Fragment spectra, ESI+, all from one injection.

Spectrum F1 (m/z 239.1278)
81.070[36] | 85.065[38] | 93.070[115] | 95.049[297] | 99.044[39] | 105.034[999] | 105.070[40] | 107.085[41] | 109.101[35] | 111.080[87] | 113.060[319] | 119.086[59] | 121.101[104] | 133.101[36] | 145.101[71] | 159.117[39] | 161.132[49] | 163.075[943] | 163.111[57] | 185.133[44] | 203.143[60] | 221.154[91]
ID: Likely formula C13H18O4 ([M+H]+, ion C13H19O4+). Likely class: Benzene and substituted derivatives. Confidence 0.96. Elutes at 7.8 min.

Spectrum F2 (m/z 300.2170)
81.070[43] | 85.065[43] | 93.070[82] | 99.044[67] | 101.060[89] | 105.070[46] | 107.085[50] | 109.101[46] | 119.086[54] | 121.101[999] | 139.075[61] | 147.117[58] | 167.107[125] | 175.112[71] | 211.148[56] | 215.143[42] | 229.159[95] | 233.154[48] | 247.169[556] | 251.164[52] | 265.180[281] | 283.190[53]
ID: The ion is C16H30NO4+. Confidence 1.00. Elutes at 7.8 min.

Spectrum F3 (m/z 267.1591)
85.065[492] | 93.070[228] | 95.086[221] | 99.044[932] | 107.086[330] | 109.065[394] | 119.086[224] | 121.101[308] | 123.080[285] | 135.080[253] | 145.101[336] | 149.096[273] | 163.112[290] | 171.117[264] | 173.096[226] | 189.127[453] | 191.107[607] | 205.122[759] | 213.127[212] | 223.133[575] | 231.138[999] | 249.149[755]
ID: The ion is C15H23O4+. Confidence 1.00. Elutes at 7.8 min.

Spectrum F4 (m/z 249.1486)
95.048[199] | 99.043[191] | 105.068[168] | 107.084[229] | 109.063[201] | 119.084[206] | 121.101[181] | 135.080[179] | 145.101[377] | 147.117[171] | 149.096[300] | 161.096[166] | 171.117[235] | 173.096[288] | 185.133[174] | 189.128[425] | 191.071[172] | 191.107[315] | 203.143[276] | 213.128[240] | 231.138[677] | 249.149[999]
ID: The ion is C15H21O3+. Confidence 1.00. Elutes at 7.8 min.

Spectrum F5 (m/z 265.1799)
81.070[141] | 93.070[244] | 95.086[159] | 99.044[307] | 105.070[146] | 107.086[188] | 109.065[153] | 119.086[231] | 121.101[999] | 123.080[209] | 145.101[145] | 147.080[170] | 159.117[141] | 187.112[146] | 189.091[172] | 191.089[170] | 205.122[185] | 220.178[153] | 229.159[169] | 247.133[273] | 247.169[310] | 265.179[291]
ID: The ion is C16H25O3+. Confidence 1.00. Elutes at 7.8 min.

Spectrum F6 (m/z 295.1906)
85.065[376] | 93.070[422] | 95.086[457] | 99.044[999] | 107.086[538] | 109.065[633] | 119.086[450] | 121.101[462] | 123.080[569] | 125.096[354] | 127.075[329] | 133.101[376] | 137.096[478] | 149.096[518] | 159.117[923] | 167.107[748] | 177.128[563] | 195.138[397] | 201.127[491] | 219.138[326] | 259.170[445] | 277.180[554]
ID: The ion is C17H27O4+. Confidence 1.00. Elutes at 7.8 min.

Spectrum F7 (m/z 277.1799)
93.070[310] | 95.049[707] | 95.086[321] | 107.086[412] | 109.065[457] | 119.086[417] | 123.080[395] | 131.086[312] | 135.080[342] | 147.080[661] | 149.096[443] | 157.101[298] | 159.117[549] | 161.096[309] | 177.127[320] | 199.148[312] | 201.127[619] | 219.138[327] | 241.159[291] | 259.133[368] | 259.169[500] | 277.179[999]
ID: The ion is C17H25O3+. Confidence 1.00. Elutes at 7.8 min.

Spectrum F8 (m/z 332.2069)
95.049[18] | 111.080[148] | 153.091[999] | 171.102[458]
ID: Likely formula C16H26O6 ([M+NH4]+, ion C16H30NO6+). Confidence 0.93. Elutes at 7.8 min.

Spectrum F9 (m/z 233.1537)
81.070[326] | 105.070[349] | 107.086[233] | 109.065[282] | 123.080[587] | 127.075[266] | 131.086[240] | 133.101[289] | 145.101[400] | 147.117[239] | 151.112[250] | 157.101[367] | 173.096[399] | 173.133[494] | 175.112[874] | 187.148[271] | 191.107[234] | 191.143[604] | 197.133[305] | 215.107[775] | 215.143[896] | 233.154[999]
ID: The ion is C15H21O2+. Confidence 1.00. Elutes at 7.9 min.

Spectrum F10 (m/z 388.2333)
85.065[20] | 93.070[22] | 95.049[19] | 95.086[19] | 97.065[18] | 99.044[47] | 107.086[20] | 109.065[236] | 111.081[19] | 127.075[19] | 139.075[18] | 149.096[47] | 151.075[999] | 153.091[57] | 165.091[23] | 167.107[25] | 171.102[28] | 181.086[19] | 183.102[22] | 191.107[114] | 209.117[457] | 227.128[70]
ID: Likely formula C19H30O7 ([M+NH4]+, ion C19H34NO7+). Confidence 0.99. Elutes at 7.9 min.

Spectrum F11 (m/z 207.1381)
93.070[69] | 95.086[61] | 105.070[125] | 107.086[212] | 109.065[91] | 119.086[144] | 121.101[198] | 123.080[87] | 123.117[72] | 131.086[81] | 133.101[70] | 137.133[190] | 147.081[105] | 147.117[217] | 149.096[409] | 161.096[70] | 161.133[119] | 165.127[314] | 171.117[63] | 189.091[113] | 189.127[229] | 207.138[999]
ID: The ion is C13H19O2+. Confidence 1.00. Elutes at 7.9 min.

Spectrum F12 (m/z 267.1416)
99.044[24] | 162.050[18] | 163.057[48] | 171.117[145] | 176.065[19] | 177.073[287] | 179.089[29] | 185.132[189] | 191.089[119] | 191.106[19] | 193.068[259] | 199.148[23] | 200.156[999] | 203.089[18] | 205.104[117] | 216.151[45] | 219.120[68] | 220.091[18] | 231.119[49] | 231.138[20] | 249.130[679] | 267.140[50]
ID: The ion is C15H23O2S+. Confidence 0.97. Elutes at 7.9 min.

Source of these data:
Source given for the study: environmental samples
Mass spectrometer: Q Exactive
Study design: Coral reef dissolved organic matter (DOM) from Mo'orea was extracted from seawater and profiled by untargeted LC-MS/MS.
Method: Q Exactive LC-MS/MS, PPL extract
Material: seawater DOM (PPL extract)
Setting: coral reef, Mo'orea
Data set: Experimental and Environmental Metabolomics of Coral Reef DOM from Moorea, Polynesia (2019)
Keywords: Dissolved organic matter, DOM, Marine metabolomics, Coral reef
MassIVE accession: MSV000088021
